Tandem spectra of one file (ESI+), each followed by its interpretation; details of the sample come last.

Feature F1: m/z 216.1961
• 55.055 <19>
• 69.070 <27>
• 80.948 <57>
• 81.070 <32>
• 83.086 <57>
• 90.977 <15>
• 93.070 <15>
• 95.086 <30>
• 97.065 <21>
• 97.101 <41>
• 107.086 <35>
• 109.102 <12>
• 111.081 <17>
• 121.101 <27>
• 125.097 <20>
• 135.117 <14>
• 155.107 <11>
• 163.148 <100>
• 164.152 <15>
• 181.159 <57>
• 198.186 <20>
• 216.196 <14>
Composition C12H26NO2+; not identified further. (p = 1.00). tR 273 s.
Possible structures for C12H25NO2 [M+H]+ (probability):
- 12-hydroxydodecanamide, NC(=O)CCCCCCCCCCCO, p=0.15
- 3-hydroxydodecanamide, CCCCCCCCCC(O)CC(N)=O, p=0.07
- not listed, p=0.78
Assigned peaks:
- m/z 55.055 C4H7+ (C8H19NO2 lost)
- m/z 69.070 C5H9+ (C7H17NO2 lost)
- m/z 81.070 C6H9+ (C6H17NO2 lost)
- m/z 83.086 C6H11+ (C6H15NO2 lost)
- m/z 93.070 C7H9+ (C5H17NO2 lost)
- m/z 95.086 C7H11+ (C5H15NO2 lost)
- m/z 97.065 C6H9O+ (C6H17NO lost)
- m/z 97.101 C7H13+ (C5H13NO2 lost)
- m/z 107.086 C8H11+ (C4H15NO2 lost)
- m/z 109.102 C8H13+ (C4H13NO2 lost)
- m/z 111.081 C7H11O+ (C5H15NO lost)
- m/z 121.101 C9H13+ (C3H13NO2 lost)
- m/z 135.117 C10H15+ (C2H11NO2 lost)
- m/z 163.148 C12H19+ (2 H2O + NH3 lost)
- m/z 181.159 C12H21O+ (H2O + NH3 lost)
- m/z 198.186 C12H24NO+ (H2O lost)
- m/z 216.196 C12H26NO2+ precursor

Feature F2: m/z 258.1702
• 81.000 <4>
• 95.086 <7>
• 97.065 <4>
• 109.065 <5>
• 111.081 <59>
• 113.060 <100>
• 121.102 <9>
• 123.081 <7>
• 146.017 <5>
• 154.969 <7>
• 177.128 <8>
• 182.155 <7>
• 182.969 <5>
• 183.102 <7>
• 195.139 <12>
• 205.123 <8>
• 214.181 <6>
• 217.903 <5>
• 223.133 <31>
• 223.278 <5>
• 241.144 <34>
Composition C13H24NO4+; not identified further. (p = 1.00). tR 276 s.
Assigned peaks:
- m/z 95.086 C7H11+ (C6H13NO4 lost)
- m/z 97.065 C6H9O+ (C7H15NO3 lost)
- m/z 109.065 C7H9O+ (C6H15NO3 lost)
- m/z 111.081 C7H11O+ (C6H13NO3 lost)
- m/z 113.060 C6H9O2+ (C7H15NO2 lost)
- m/z 121.102 C9H13+ (C4H11NO4 lost)
- m/z 123.081 C8H11O+ (C5H13NO3 lost)
- m/z 177.128 C12H17O+ (CH7NO3 lost)
- m/z 182.155 C11H20NO+ (C2H4O3 lost)
- m/z 183.102 C10H15O3+ (C3H9NO lost)
- m/z 195.139 C12H19O2+ (CH5NO2 lost)
- m/z 205.123 C13H17O2+ (2 H2O + NH3 lost)
- m/z 214.181 C12H24NO2+ (CO2 lost)
- m/z 223.133 C13H19O3+ (H2O + NH3 lost)
- m/z 241.144 C13H21O4+ (NH3 lost)

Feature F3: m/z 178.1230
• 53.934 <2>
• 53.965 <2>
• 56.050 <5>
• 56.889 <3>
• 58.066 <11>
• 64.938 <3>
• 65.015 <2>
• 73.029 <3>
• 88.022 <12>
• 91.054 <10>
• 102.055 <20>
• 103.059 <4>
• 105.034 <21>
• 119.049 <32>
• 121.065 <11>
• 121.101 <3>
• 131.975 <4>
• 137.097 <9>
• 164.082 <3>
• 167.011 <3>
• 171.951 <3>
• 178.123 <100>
Composition C11H16NO+; not identified further. (p = 0.99). tR 279 s.
Possible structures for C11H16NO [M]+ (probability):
- (2-formylphenyl)methyl-trimethylazanium, C[N+](C)(C)Cc1ccccc1C=O, p=0.08
- [(E)-2-(4-hydroxyphenyl)ethenyl]-trimethylazanium, C[N+](C)(C)C=Cc1ccc(O)cc1, p=0.05
- not listed, p=0.87
Assigned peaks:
- m/z 56.050 C3H6N+ (C8H10O lost)
- m/z 58.066 C3H8N+ (C8H8O lost)
- m/z 91.054 C7H7+ (C4H9NO lost)
- m/z 105.034 C7H5O+ (C4H11N lost)
- m/z 119.049 C8H7O+ (C3H9N lost)
- m/z 121.065 C8H9O+ (C3H7N lost)
- m/z 121.101 C9H13+ (C2H3NO lost)
- m/z 137.097 C9H13O+ (C2H3N lost)
- m/z 178.123 C11H16NO+ precursor

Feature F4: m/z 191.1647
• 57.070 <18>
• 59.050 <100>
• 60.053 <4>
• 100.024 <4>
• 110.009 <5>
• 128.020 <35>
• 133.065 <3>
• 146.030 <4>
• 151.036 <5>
Ion C10H23O3+, likely [M+H]+ of C10H22O3; structure open. (p = 0.92). tR 281 s.
Possible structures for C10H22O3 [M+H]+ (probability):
- 1-(1-butoxypropan-2-yloxy)propan-2-ol, CCCCOCC(C)OCC(C)O, p=0.27
- 2-(2-butoxypropoxy)propan-1-ol, CCCCOC(C)COC(C)CO, p=0.05
- 3-(3-butoxypropoxy)propan-1-ol, CCCCOCCCOCCCO (in silico), p=0.03
- 1-(2-butoxypropoxy)propan-2-ol, CCCCOC(C)COCC(C)O, p=0.03
- not listed, p=0.62
Assigned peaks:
- m/z 57.070 C4H9+ (C6H14O3 lost)
- m/z 59.050 C3H7O+ (C7H16O2 lost)

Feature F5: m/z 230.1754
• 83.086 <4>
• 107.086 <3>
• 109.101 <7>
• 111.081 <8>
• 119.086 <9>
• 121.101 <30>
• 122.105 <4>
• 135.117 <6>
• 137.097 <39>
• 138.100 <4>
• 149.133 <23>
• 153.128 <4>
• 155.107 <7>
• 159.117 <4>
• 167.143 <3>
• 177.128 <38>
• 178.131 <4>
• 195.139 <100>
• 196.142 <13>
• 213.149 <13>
Ion C12H24NO3+, likely [M+NH4]+ of C12H20O3; structure open. (p = 0.96). tR 283 s.
Assigned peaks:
- m/z 83.086 C6H11+ (C6H13NO3 lost)
- m/z 109.101 C8H13+ (C4H11NO3 lost)
- m/z 111.081 C7H11O+ (C5H13NO2 lost)
- m/z 119.086 C9H11+ (C3H13NO3 lost)
- m/z 121.101 C9H13+ (C3H11NO3 lost)
- m/z 135.117 C10H15+ (C2H9NO3 lost)
- m/z 137.097 C9H13O+ (C3H11NO2 lost)
- m/z 149.133 C11H17+ (CH7NO3 lost)
- m/z 153.128 C10H17O+ (C2H7NO2 lost)
- m/z 155.107 C9H15O2+ (C3H9NO lost)
- m/z 159.117 C12H15+ (H9NO3 lost)
- m/z 177.128 C12H17O+ (2 H2O + NH3 lost)
- m/z 195.139 C12H19O2+ (H2O + NH3 lost)
- m/z 213.149 C12H21O3+ (NH3 lost)

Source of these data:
Species: Rattus norvegicus
Mass spectrometer: Q Exactive
Sex: female
Dataset: Nicotine Feeding Response Metabolomics
MassIVE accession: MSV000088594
